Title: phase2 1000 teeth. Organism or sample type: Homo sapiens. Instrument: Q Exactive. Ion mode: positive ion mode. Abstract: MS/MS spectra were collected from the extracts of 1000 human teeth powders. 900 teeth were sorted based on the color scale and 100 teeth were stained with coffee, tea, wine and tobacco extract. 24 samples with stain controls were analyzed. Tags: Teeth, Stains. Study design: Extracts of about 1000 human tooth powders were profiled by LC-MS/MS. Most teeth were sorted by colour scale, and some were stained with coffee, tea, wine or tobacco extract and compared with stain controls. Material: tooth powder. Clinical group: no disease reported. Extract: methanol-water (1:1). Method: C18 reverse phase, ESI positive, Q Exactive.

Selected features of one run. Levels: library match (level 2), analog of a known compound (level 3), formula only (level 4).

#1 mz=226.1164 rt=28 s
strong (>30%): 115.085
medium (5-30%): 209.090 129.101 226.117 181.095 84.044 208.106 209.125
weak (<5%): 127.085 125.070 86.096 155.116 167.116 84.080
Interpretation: Composition C10H16N3O3+; not identified further.

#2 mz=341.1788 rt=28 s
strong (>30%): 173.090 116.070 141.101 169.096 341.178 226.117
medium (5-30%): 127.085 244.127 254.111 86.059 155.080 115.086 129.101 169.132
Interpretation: C15H25N4O5+; most likely C15H24N4O5 as [M+H]+. No structure assigned. Class: Polypeptides.
Ranked candidates for C15H24N4O5 [M+H]+: 21% CC(NC(=O)C1CCCN1)C(=O)NCC(=O)N1CCCC1C(=O)O (in silico); 79% something else

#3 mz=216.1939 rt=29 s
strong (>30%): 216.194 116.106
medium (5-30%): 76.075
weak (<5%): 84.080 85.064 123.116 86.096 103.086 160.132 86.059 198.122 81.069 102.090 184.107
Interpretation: Fragments: 116.106 C6H14NO+, 76.075 C3H10NO+. C12H26NO2+; most likely C12H25NO2 as [M+H]+. No structure assigned.
Ranked candidates for C12H25NO2 [M+H]+: 30% 1-(2-hydroxypropyl)-2,2,6,6-tetramethylpiperidin-4-ol, CC(O)CN1C(C)(C)CC(O)CC1(C)C; 8% 1-(3-hydroxypropyl)-2,2,6,6-tetramethylpiperidin-4-ol, CC1(C)CC(O)CC(C)(C)N1CCCO (in silico); 4% 1-(2-methoxyethyl)-2,2,6,6-tetramethylpiperidin-4-ol, COCCN1C(C)(C)CC(O)CC1(C)C; 58% something else

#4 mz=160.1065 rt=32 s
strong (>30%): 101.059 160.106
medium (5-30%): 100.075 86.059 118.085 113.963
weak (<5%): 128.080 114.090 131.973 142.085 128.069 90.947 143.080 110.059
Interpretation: C6H14N3O2+; most likely C6H13N3O2 as [M+H]+. No structure assigned. Class: Carboxylic acids and derivatives.
Ranked candidates for C6H13N3O2 [M+H]+: 38% Guanidinobutyric acid methyl ester, COC(=O)CCCNC(=N)N; 7% delta-guanidinovaleric acid, N=C(N)NCCCCC(=O)O; 55% something else

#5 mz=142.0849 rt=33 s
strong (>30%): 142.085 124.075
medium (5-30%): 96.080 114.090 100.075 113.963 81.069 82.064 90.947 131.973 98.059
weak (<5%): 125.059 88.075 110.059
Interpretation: Composition C7H12NO2+; not identified further.

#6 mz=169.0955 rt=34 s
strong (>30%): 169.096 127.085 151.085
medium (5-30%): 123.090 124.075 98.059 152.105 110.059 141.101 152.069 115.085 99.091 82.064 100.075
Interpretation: Composition C8H13N2O2+; not identified further.

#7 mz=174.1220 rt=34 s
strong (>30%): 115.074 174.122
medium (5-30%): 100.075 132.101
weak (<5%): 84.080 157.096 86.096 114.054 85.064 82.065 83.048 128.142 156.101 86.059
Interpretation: Fragments: 115.074 C6H11O2+, 100.075 C5H10NO+. C7H16N3O2+; most likely C7H15N3O2 as [M+H]+. No structure assigned.

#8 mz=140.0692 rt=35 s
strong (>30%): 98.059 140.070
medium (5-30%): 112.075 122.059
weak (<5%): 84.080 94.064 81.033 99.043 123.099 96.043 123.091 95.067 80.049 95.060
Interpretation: Fragment formulas: 112.075 C6H10NO+, 98.059 C5H8NO+. Composition C7H10NO2+; not identified further.

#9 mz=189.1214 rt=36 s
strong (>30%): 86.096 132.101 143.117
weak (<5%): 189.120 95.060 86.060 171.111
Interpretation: Assigned ions: 132.101 C6H14NO2+, 86.096 C5H12N+. C8H17N2O3+; most likely C8H16N2O3 as [M+H]+. No structure assigned.
Ranked candidates for C8H16N2O3 [M+H]+: 16% Gly-Ile, CCC(C)C(NC(=O)CN)C(=O)O; 12% Gly-Leu, CC(C)CC(NC(=O)CN)C(=O)O; 72% something else

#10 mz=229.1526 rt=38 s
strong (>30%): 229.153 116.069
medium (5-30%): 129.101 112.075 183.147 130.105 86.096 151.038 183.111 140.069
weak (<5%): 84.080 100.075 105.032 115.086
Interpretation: C11H21N2O3+; most likely C11H20N2O3 as [M+H]+. No structure assigned. Class: Carboxylic acids and derivatives.

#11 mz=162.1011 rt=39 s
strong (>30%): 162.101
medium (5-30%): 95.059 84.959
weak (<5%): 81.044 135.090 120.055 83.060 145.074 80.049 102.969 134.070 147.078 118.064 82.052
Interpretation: Composition C9H12N3+; not identified further.

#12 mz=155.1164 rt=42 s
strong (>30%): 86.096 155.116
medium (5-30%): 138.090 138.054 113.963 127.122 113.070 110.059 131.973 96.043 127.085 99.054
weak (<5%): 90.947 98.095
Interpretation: Fragment formulas: 138.090 C8H12NO+, 127.122 C7H15N2+, 86.096 C5H12N+. Composition C8H15N2O+; not identified further.

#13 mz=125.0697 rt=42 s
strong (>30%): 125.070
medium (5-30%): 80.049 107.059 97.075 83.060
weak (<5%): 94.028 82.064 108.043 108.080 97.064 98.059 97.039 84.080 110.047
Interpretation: C6H9N2O+; most likely C6H8N2O as [M+H]+. No structure assigned.
Ranked candidates for C6H8N2O [M+H]+: 10% 5-ethyl-1H-pyrimidin-2-one, CCc1cnc(=O)[nH]c1; 4% 5-prop-2-enyl-1H-imidazol-4-ol, C=CCc1[nH]cnc1O; 86% something else

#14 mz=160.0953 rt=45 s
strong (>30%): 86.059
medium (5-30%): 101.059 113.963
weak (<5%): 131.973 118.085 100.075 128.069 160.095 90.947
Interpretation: C2:0 N-Acyl 5-aminovaleric acid, C7H13NO3, [M+H]+, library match (level 2). SMILES CC(=O)NCCCCC(=O)O. Compound class: Fatty Acyls.

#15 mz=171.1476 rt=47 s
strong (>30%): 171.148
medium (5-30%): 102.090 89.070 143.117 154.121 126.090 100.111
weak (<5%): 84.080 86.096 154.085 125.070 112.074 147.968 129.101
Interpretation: C9H19N2O+; most likely C9H18N2O as [M+H]+. No structure assigned.

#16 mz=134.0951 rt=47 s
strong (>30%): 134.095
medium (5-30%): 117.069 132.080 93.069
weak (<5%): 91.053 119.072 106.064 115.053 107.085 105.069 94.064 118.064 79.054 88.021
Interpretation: Fragment formulas: 117.069 C9H9+, 107.085 C8H11+, 106.064 C7H8N+, 105.069 C8H9+, 93.069 C7H9+, 91.053 C7H7+. Composition C9H12N+; not identified further.

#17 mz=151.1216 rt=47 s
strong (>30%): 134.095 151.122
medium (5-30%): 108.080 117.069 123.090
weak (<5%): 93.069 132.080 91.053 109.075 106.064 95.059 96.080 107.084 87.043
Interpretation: Fragment formulas: 134.095 C9H12N+, 108.080 C7H10N+. Composition C9H15N2+; not identified further.

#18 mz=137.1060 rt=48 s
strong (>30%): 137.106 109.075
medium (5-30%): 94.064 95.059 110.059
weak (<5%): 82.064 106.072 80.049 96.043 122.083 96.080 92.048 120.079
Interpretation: Assigned ions: 109.075 C6H9N2+, 95.059 C5H7N2+, 94.064 C6H8N+, 82.064 C5H8N+. Composition C8H13N2+; not identified further.

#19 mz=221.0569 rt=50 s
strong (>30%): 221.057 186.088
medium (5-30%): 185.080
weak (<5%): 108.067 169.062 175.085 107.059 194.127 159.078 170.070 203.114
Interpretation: C10H10ClN4+; most likely C10H9ClN4 as [M+H]+. No structure assigned.
Ranked candidates for C10H9ClN4 [M+H]+: 15% 4-N-(6-chloropyridazin-3-yl)benzene-1,4-diamine, Nc1ccc(Nc2ccc(Cl)nn2)cc1; 4% 4-N-(5-chloropyrimidin-2-yl)benzene-1,4-diamine, Nc1ccc(Nc2ncc(Cl)cn2)cc1; 3% Nc1ccc(Nc2nccc(Cl)n2)cc1 (in silico); 78% something else

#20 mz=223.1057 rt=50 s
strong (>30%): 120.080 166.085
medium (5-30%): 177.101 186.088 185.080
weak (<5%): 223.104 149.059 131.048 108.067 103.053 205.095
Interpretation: Main product ions: 166.085 C9H12NO2+, 120.080 C8H10N+. [M+H]+ of Glycyl-L-phenylalanine (C11H14N2O3); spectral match. NCC(=O)NC(Cc1ccccc1)C(=O)O. Class: Organic acids and derivatives > Carboxylic acids and derivatives.

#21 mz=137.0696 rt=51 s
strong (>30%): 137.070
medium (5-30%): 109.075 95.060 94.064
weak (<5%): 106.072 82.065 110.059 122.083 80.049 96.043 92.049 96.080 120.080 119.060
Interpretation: Assigned ions: 110.059 C6H8NO+, 109.075 C6H9N2+, 95.060 C5H7N2+, 94.064 C6H8N+, 82.065 C5H8N+, 80.049 C5H6N+. Composition C7H9N2O+; not identified further.

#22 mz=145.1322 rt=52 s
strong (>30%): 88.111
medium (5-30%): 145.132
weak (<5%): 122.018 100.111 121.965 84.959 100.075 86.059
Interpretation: C7H17N2O+; most likely C7H16N2O as [M+H]+. No structure assigned. Class: Carboxylic acids and derivatives.
Ranked candidates for C7H16N2O [M+H]+: 4% 2-amino-N-(3-methylbutyl)acetamide, CC(C)CCNC(=O)CN (in silico); 4% 2-amino-N-(2-methylbutyl)acetamide, CCC(C)CNC(=O)CN (in silico); 3% 2-amino-N-pentylacetamide, CCCCCNC(=O)CN (in silico); 89% something else

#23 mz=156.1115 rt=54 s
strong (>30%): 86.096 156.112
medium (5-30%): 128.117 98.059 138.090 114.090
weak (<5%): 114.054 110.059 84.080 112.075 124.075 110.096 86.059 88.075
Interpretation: C7H14N3O+; most likely C7H13N3O as [M+H]+. No structure assigned.
Ranked candidates for C7H13N3O [M+H]+: 23% 2-amino-4-(2-methylpropyl)-1,4-dihydroimidazol-5-one, CC(C)CC1N=C(N)NC1=O; 8% 2-amino-4-butyl-1,4-dihydroimidazol-5-one, CCCCC1N=C(N)NC1=O; 4% 4-imino-5-(2-methylpropyl)imidazolidin-2-one, CC(C)CC1NC(=O)NC1=N; 65% something else

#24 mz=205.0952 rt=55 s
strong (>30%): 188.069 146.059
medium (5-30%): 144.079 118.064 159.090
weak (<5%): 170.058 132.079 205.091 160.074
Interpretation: Putatively Tryptophan (C11H12N2O2, [M+H]+): NC(Cc1c[nH]c2ccccc12)C(=O)O The spectrum does not separate it from O=C(O)CNCc1c[nH]c2ccccc12. Compound class: Organoheterocyclic compounds > Indoles and derivatives.

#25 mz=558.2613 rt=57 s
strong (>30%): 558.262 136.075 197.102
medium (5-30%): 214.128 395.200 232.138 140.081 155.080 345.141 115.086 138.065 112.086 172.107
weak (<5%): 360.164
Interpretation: C26H36N7O7+; most likely C26H35N7O7 as [M+H]+. No structure assigned. Class: Polypeptides.
Ranked candidates for C26H35N7O7 [M+H]+: 13% N=C(N)NCCCC(NC(=O)CN)C(=O)NC(Cc1ccc(O)cc1)C(=O)NC(Cc1ccc(O)cc1)C(=O)O (in silico); 87% something else

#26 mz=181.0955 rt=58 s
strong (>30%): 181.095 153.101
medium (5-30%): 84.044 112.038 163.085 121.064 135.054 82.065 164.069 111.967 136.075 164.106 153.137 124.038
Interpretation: Composition C9H13N2O2+; not identified further.

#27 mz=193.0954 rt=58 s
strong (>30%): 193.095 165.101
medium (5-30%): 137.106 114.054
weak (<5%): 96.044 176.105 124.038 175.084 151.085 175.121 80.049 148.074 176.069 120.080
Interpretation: Composition C10H13N2O2+; not identified further.

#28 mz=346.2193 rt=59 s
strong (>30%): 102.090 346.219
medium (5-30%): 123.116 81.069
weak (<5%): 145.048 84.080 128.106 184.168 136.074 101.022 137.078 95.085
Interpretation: C17H32NO6+; most likely C17H31NO6 as [M+H]+. No structure assigned.
Ranked candidates for C17H31NO6 [M+H]+: 16% CC1(C)CC(OC(=O)CCC(=O)OCCO)CC(C)(C)N1CCO (in silico); 5% CC1(C)CC(OCCOC(=O)CCC(=O)O)CC(C)(C)N1CCO (in silico); 79% something else

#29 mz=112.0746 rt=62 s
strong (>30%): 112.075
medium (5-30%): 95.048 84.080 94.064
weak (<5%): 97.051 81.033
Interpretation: C6H10NO+; most likely C6H9NO as [M+H]+. No structure assigned.
Ranked candidates for C6H9NO [M+H]+: 13% 5-Imino-2-methyl-1-cyclopenten-1-ol, CC1=C(O)C(=N)CC1; 4% 3-methyl-3,4-dihydro-1H-pyridin-2-one, CC1CC=CNC1=O; 3% 3-amino-2-methylcyclopent-2-en-1-one, CC1=C(N)CCC1=O; 80% something else

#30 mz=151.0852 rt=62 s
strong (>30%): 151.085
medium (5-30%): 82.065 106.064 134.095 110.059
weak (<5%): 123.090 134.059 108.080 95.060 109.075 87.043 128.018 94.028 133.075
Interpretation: Composition C8H11N2O+; not identified further.

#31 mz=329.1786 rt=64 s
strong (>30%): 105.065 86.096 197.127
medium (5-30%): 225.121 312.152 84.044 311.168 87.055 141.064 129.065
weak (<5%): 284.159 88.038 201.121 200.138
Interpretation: C14H25N4O5+; most likely C14H24N4O5 as [M+H]+. No structure assigned.
Ranked candidates for C14H24N4O5 [M+H]+: 19% CC(C)CC(NC(=O)C1CCC(=O)N1)C(=O)NC(CO)C(N)=O (in silico); 81% something else

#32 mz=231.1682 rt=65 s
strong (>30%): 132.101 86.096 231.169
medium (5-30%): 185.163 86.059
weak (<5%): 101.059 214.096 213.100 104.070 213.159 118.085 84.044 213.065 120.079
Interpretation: Fragments: 185.163 C10H21N2O+, 132.101 C6H14NO2+, 86.096 C5H12N+, 86.059 C4H8NO+. C11H23N2O3+; most likely C11H22N2O3 as [M+H]+. No structure assigned. Class: Carboxylic acids and derivatives.
Ranked candidates for C11H22N2O3 [M+H]+: 6% Valylleucine, CC(C)CC(NC(=O)C(N)C(C)C)C(=O)O; 6% ValylIsoleucine, CCC(C)C(NC(=O)C(N)C(C)C)C(=O)O; 88% something else

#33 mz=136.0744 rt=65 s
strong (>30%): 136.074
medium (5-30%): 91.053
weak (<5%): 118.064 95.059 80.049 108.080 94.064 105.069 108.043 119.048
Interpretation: Assigned ions: 118.064 C8H8N+, 91.053 C7H7+. Composition C8H10NO+; not identified further.
